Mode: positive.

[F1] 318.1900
S > 33 %: 97.0645 [C6H9O+], 99.0437 [C5H7O2+], 115.0751 [C6H11O2+], 157.0859 [C8H13O3+]. M 8–33 %: 101.0595 [C5H9O2+], 113.0596 [C6H9O2+], 141.0912 [C8H13O2+], 318.1897 [C15H28NO6+ precursor]. W ≤ 8 %: 95.0855 [C7H11+], 111.0440 [C6H7O2+], 123.0805 [C8H11O+], 125.0595 [C7H9O2+], 145.0492 [C6H9O4+], 169.0861 [C9H13O3+].
Interpretation: Ion formula C15H28NO6+; adduct and structure open. RT 13.6 min.

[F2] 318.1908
S > 33 %: 97.0646 [C6H9O+], 99.0438 [C5H7O2+], 115.0753 [C6H11O2+], 157.0859 [C8H13O3+]. M 8–33 %: 101.0595 [C5H9O2+], 113.0598 [C6H9O2+], 141.0910 [C8H13O2+]. W ≤ 8 %: 95.0852 [C7H11+], 109.0648 [C7H9O+], 109.1011 [C8H13+], 123.0802 [C8H11O+], 137.0961 [C9H13O+], 145.0492 [C6H9O4+], 169.0854 [C9H13O3+].
Interpretation: Ion formula C15H28NO6+; adduct and structure open. RT 13.8 min.

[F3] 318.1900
S > 33 %: 97.0645 [C6H9O+], 99.0437 [C5H7O2+], 115.0751 [C6H11O2+], 157.0858 [C8H13O3+]. M 8–33 %: 101.0595 [C5H9O2+], 113.0595 [C6H9O2+], 141.0911 [C8H13O2+], 318.1896 [C15H28NO6+ precursor]. W ≤ 8 %: 109.0645 [C7H9O+], 123.0805 [C8H11O+], 125.0594 [C7H9O2+], 127.0753 [C7H11O2+], 145.0492 [C6H9O4+], 169.0855 [C9H13O3+].
Interpretation: C15H28NO6+; most likely C15H24O6 as [M+NH4]+. No structure assigned. RT 13.9 min.

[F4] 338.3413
S > 33 %: 303.3046 [C22H39+], 321.3151 [C22H41O+], 338.3419 [C22H44NO+ precursor]. M 8–33 %: 95.0853, 97.1010 [C7H13+], 109.1011 [C8H13+], 111.1167 [C8H15+], 114.0913 [C6H12NO+], 128.1070 [C7H14NO+], 135.1169 [C10H15+], 149.1326 [C11H17+]. W ≤ 8 %: 121.1012 [C9H13+], 142.1227 [C8H16NO+], 163.1482 [C12H19+].
Interpretation: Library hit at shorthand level: FA 22:1 amide | C22H43NO | [M+H]+. Compound class: fatty acid amide. RT 14.0 min.

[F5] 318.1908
S > 33 %: 97.0645 [C6H9O+], 99.0438 [C5H7O2+], 115.0752 [C6H11O2+], 157.0859 [C8H13O3+]. M 8–33 %: 101.0594 [C5H9O2+], 113.0597 [C6H9O2+]. W ≤ 8 %: 95.0854 [C7H11+], 109.0648 [C7H9O+], 123.0801 [C8H11O+], 141.0915 [C8H13O2+], 145.0499 [C6H9O4+], 169.0864 [C9H13O3+], 203.0910 [C9H15O5+], 318.1896 [C15H28NO6+ precursor].
Interpretation: Ion formula C15H28NO6+; adduct and structure open. RT 14.0 min.

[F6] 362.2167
S > 33 %: 97.0644 [C6H9O+], 99.0437 [C5H7O2+], 101.0594 [C5H9O2+], 113.0595 [C6H9O2+], 132.1381. M 8–33 %: 95.0853 [C7H11+], 111.0796 [C7H11O+], 115.0750 [C6H11O2+], 123.0805 [C8H11O+], 137.0965 [C9H13O+], 141.0910 [C8H13O2+], 153.0910 [C9H13O2+], 157.0858 [C8H13O3+], 243.1601.
Interpretation: Ion formula C17H32NO7+; adduct and structure open. RT 14.4 min.

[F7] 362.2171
S > 33 %: 97.0648 [C6H9O+], 99.0438 [C5H7O2+], 101.0594 [C5H9O2+], 113.0596 [C6H9O2+], 115.0754 [C6H11O2+], 123.0803 [C8H11O+]. M 8–33 %: 95.0855 [C7H11+], 111.0805 [C7H11O+], 131.0703 [C6H11O3+], 132.1383, 137.0960 [C9H13O+], 141.0922, 149.1331 [C11H17+], 157.0857 [C8H13O3+].
Interpretation: Ion formula C17H32NO7+; adduct and structure open. RT 14.6 min.

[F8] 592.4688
S > 33 %: 104.1068 [C5H14NO+], 592.4703 [C32H67NO6P+ precursor]. M 8–33 %: 184.0734 [C5H15NO4P+].
Interpretation: Lipid LPC O-24:1 (C32H66NO6P, [M+H]+); chains and positions are not fixed. RT 14.7 min.

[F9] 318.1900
S > 33 %: 97.0645 [C6H9O+], 99.0438 [C5H7O2+], 115.0752 [C6H11O2+], 157.0858 [C8H13O3+]. M 8–33 %: 101.0594 [C5H9O2+], 113.0598 [C6H9O2+], 141.0911 [C8H13O2+], 318.1902 [C15H28NO6+ precursor]. W ≤ 8 %: 95.0852 [C7H11+], 109.0646 [C7H9O+], 111.0801 [C7H11O+], 123.0799 [C8H11O+], 127.0752 [C7H11O2+], 169.0857 [C9H13O3+].
Interpretation: C15H28NO6+; most likely C15H24O6 as [M+NH4]+. No structure assigned. RT 14.8 min.

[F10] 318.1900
S > 33 %: 97.0645 [C6H9O+], 99.0437 [C5H7O2+], 115.0752 [C6H11O2+], 157.0858 [C8H13O3+]. M 8–33 %: 95.0851 [C7H11+], 101.0595 [C5H9O2+], 113.0598 [C6H9O2+], 141.0907 [C8H13O2+], 318.1900 [C15H28NO6+ precursor]. W ≤ 8 %: 123.0808 [C8H11O+], 125.0596 [C7H9O2+], 143.0701 [C7H11O3+], 165.0905 [C10H13O2+], 203.0910 [C9H15O5+].
Interpretation: Ion formula C15H28NO6+; adduct and structure open. RT 14.9 min.

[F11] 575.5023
S > 33 %: 95.0852 [C7H11+], 575.5026 [C37H67O4+ precursor]. M 8–33 %: 97.1009 [C7H13+], 109.1010 [C8H13+], 121.1011 [C9H13+], 123.1167 [C9H15+], 137.1324 [C10H17+], 239.2368 [C16H31O+], 263.2367 [C18H31O+]. W ≤ 8 %: 93.0696 [C7H9+], 107.0853 [C8H11+], 133.1010 [C10H13+], 135.1167 [C10H15+], 147.1169 [C11H15+].
Interpretation: Ion formula C37H67O4+; adduct and structure open. Class: Glycerolipids. RT 15.1 min.

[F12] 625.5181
S > 33 %: 95.0853 [C7H11+], 339.2893 [C21H39O3+], 625.5189 [C41H69O4+ precursor]. M 8–33 %: 91.0539 [C7H7+], 93.0696 [C7H9+], 105.0698 [C8H9+], 109.1011 [C8H13+], 119.0855 [C9H11+], 121.1012 [C9H13+], 131.0856 [C10H11+], 133.1012 [C10H13+], 135.1169 [C10H15+], 203.1795 [C15H23+], 265.2526 [C18H33O+].
Interpretation: C41H69O4+; most likely C41H70O5 as [M+H-H2O]+. No structure assigned. Class: Glycerolipids. RT 15.2 min.

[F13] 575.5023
S > 33 %: 95.0852 [C7H11+], 575.5028 [C37H67O4+ precursor]. M 8–33 %: 97.1009 [C7H13+], 109.1010 [C8H13+], 121.1011 [C9H13+], 123.1167 [C9H15+], 135.1168 [C10H15+], 137.1324 [C10H17+], 239.2369 [C16H31O+], 263.2368 [C18H31O+]. W ≤ 8 %: 93.0696 [C7H9+], 133.1012 [C10H13+], 149.1323 [C11H17+], 161.1324 [C12H17+].
Interpretation: Ion formula C37H67O4+; adduct and structure open. Class: Glycerolipids. RT 15.3 min.

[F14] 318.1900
S > 33 %: 97.0644 [C6H9O+], 99.0437 [C5H7O2+], 115.0752 [C6H11O2+], 157.0858 [C8H13O3+]. M 8–33 %: 101.0596 [C5H9O2+], 113.0595 [C6H9O2+], 318.1889 [C15H28NO6+ precursor]. W ≤ 8 %: 95.0852 [C7H11+], 109.0647 [C7H9O+], 123.0802 [C8H11O+], 141.0910 [C8H13O2+], 145.0492 [C6H9O4+], 169.0861 [C9H13O3+], 203.0914 [C9H15O5+].
Interpretation: C15H28NO6+; most likely C15H24O6 as [M+NH4]+. No structure assigned. RT 15.4 min.

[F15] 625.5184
S > 33 %: 95.0852 [C7H11+], 339.2888 [C21H39O3+], 625.5184 [C41H69O4+ precursor]. M 8–33 %: 91.0539 [C7H7+], 93.0695 [C7H9+], 97.1008 [C7H13+], 105.0696 [C8H9+], 109.1010 [C8H13+], 119.0854 [C9H11+], 121.1011 [C9H13+], 133.1011 [C10H13+], 135.1167 [C10H15+], 203.1793 [C15H23+], 265.2523 [C18H33O+].
Interpretation: C41H69O4+; most likely C41H70O5 as [M+H-H2O]+. No structure assigned. Class: Glycerolipids. RT 15.5 min.

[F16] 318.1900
S > 33 %: 97.0645 [C6H9O+], 99.0437 [C5H7O2+], 115.0751 [C6H11O2+], 157.0859 [C8H13O3+]. M 8–33 %: 101.0596 [C5H9O2+], 113.0595 [C6H9O2+], 123.0805 [C8H11O+], 318.1905 [C15H28NO6+ precursor]. W ≤ 8 %: 95.0851 [C7H11+], 109.0647 [C7H9O+], 125.0596 [C7H9O2+], 141.0914 [C8H13O2+], 145.0495 [C6H9O4+], 169.0854 [C9H13O3+].
Interpretation: Ion formula C15H28NO6+; adduct and structure open. RT 15.6 min.

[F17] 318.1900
S > 33 %: 97.0645 [C6H9O+], 99.0438 [C5H7O2+], 115.0752 [C6H11O2+], 157.0859 [C8H13O3+]. M 8–33 %: 101.0595 [C5H9O2+], 113.0594 [C6H9O2+], 123.0806 [C8H11O+], 141.0909 [C8H13O2+], 318.1895 [C15H28NO6+ precursor]. W ≤ 8 %: 95.0854 [C7H11+], 109.0648 [C7H9O+], 127.0750 [C7H11O2+], 145.0492 [C6H9O4+], 169.0857 [C9H13O3+].
Interpretation: C15H28NO6+; most likely C15H24O6 as [M+NH4]+. No structure assigned. RT 15.8 min.

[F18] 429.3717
S > 33 %: 165.0910 [C10H13O2+], 429.3733 [C29H49O2+ precursor]. M 8–33 %: 163.1121 [C11H15O+], 177.0913 [C11H13O2+], 191.1070 [C12H15O2+], 205.1226 [C13H17O2+], 219.1381 [C14H19O2+]. W ≤ 8 %: 149.0963 [C10H13O+], 175.1119 [C12H15O+], 233.1539 [C15H21O2+], 247.1696 [C16H23O2+], 289.2165 [C19H29O2+], 303.2323 [C20H31O2+], 401.3419 [C27H45O2+].
Interpretation: Ion formula C29H49O2+; adduct and structure open. Class: Prenol lipids. RT 15.9 min.

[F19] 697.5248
S > 33 %: 514.4594 [C32H61NNaO2+], 638.4525 [C34H66NNaO6P+]. M 8–33 %: 146.9820 [C2H5NaO4P+], 515.4628, 639.4556.
Interpretation: Lipid SM 32:1;O2 (C37H75N2O6P, [M+Na]+); chains and positions are not fixed. RT 16.0 min.

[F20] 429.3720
S > 33 %: 165.0909 [C10H13O2+], 429.3727 [C29H49O2+ precursor]. M 8–33 %: 163.1118 [C11H15O+], 177.0910 [C11H13O2+], 191.1066 [C12H15O2+], 205.1223 [C13H17O2+], 219.1378 [C14H19O2+]. W ≤ 8 %: 149.0960 [C10H13O+], 175.1116 [C12H15O+], 233.1536 [C15H21O2+], 289.2159 [C19H29O2+], 303.2316 [C20H31O2+], 401.3412 [C27H45O2+].
Interpretation: Ion formula C29H49O2+; adduct and structure open. Class: Prenol lipids. RT 16.0 min.

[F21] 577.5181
S > 33 %: 577.5184 [C37H69O4+ precursor]. M 8–33 %: 95.0852 [C7H11+], 97.1008 [C7H13+], 109.1009 [C8H13+], 111.1166 [C8H15+], 121.1010 [C9H13+], 123.1167 [C9H15+], 135.1167 [C10H15+], 149.1324 [C11H17+], 237.2210 [C16H29O+], 265.2522 [C18H33O+]. W ≤ 8 %: 137.1324 [C10H17+], 219.2106 [C16H27+], 239.2368 [C16H31O+].
Interpretation: Ion formula C37H69O4+; adduct and structure open. Class: Glycerolipids. RT 16.8 min.

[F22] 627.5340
S > 33 %: 341.3052 [C21H41O3+], 627.5350 [C41H71O4+ precursor]. M 8–33 %: 91.0540 [C7H7+], 93.0696 [C7H9+], 95.0853 [C7H11+], 97.1010 [C7H13+], 105.0697 [C8H9+], 109.1011 [C8H13+], 119.0855 [C9H11+], 121.1012 [C9H13+], 123.1168 [C9H15+], 133.1012 [C10H13+], 203.1794 [C15H23+], 395.3160 [C24H43O4+].
Interpretation: Ion formula C41H71O4+; adduct and structure open. Class: Glycerolipids. RT 16.9 min.

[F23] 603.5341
S > 33 %: 95.0853 [C7H11+], 603.5345 [C39H71O4+ precursor]. M 8–33 %: 97.1010 [C7H13+], 109.1011 [C8H13+], 121.1012 [C9H13+], 123.1168 [C9H15+], 137.1325 [C10H17+], 263.2368 [C18H31O+]. W ≤ 8 %: 93.0696 [C7H9+], 107.0853 [C8H11+], 111.1167 [C8H15+], 133.1012 [C10H13+], 135.1169 [C10H15+], 267.2683 [C18H35O+].
Interpretation: C39H71O4+; most likely C39H72O5 as [M+H-H2O]+. No structure assigned. Class: Glycerolipids. RT 17.2 min.

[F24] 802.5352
S > 33 %: 146.9819 [C2H5NaO4P+], 619.4701. M 8–33 %: 313.2740 [C19H37O3+], 597.4885 [C39H65O4+], 620.4734, 743.4623 [C41H69NaO8P+]. W ≤ 8 %: 487.2225 [C25H37NaO6P+], 598.4921, 744.4662.
Interpretation: C44H78NNaO8P+; most likely C44H78NO8P as [M+Na]+. No structure assigned. Class: Glycerophospholipids. RT 17.4 min.

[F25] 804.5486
S > 33 %: 146.9818 [C2H5NaO4P+], 621.4849. M 8–33 %: 313.2735 [C19H37O3+], 599.5037 [C39H67O4+], 745.4776 [C41H71NaO8P+]. W ≤ 8 %: 184.0733, 489.2370 [C25H39NaO6P+].
Interpretation: C44H80NNaO8P+; most likely C44H80NO8P as [M+Na]+. No structure assigned. Class: Glycerophospholipids. RT 18.7 min.

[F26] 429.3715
S > 33 %: 165.0908 [C10H13O2+]. M 8–33 %: 163.1117 [C11H15O+], 177.0910 [C11H13O2+], 191.1066 [C12H15O2+], 205.1223 [C13H17O2+], 219.1377 [C14H19O2+], 429.3724 [C29H49O2+ precursor]. W ≤ 8 %: 149.0960 [C10H13O+], 175.1115 [C12H15O+], 201.1274 [C14H17O+], 233.1535 [C15H21O2+].
Interpretation: Ion formula C29H49O2+; adduct and structure open. Class: Prenol lipids. RT 19.1 min.

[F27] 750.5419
S > 33 %: 184.0733 [C5H15NO4P+], 361.2737 [C23H37O3+], 387.2893 [C25H39O3+], 609.5244 [C41H69O3+]. M 8–33 %: 91.0539 [C7H7+], 93.0696 [C7H9+], 95.0853 [C7H11+], 119.0854 [C9H11+], 131.0854 [C10H11+], 133.1012 [C10H13+], 203.1794 [C15H23+], 292.2999 [C20H38N+], 354.2792 [C24H36NO+], 390.2765 [C20H41NO4P+].
Interpretation: Ion formula C43H77NO7P+; adduct and structure open. Class: Glycerophospholipids. RT 20.1 min.

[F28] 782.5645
S > 33 %: 146.9818 [C2H5NaO4P+], 577.5186 [C37H69O4+], 599.5007 [C37H68NaO4+]. M 8–33 %: 184.0732, 723.4933 [C39H73NaO8P+]. W ≤ 8 %: 467.2532 [C23H41NaO6P+], 782.5687 [C42H82NNaO8P+ precursor].
Interpretation: Lipid PC 34:1 (C42H82NO8P, [M+Na]+); chains and positions are not fixed. RT 20.5 min.

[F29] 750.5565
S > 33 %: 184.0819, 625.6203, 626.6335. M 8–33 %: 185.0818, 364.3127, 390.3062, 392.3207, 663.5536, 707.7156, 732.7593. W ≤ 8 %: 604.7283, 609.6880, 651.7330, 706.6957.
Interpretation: Unknown. RT 21.2 min.

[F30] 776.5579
S > 33 %: 385.2742 [C25H37O3+]. M 8–33 %: 91.0540 [C7H7+], 93.0697 [C7H9+], 119.0856 [C9H11+], 184.0735 [C5H15NO4P+], 294.3157 [C20H40N+], 392.2929 [C20H43NO4P+]. W ≤ 8 %: 95.0854 [C7H11+], 105.0698 [C8H9+], 107.0855 [C8H11+], 131.0856 [C10H11+], 133.1013 [C10H13+], 145.1014 [C11H13+], 185.0771.
Interpretation: Ion formula C45H79NO7P+; adduct and structure open. Class: Glycerophospholipids. RT 21.5 min.

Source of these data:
MS platform: LTQ Velos ETD
Preparation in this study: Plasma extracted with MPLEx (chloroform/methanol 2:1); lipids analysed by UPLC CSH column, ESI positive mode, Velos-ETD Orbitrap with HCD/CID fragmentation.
Method: LC-MS/MS lipidomics, positive mode
Run type: pooled QC
Data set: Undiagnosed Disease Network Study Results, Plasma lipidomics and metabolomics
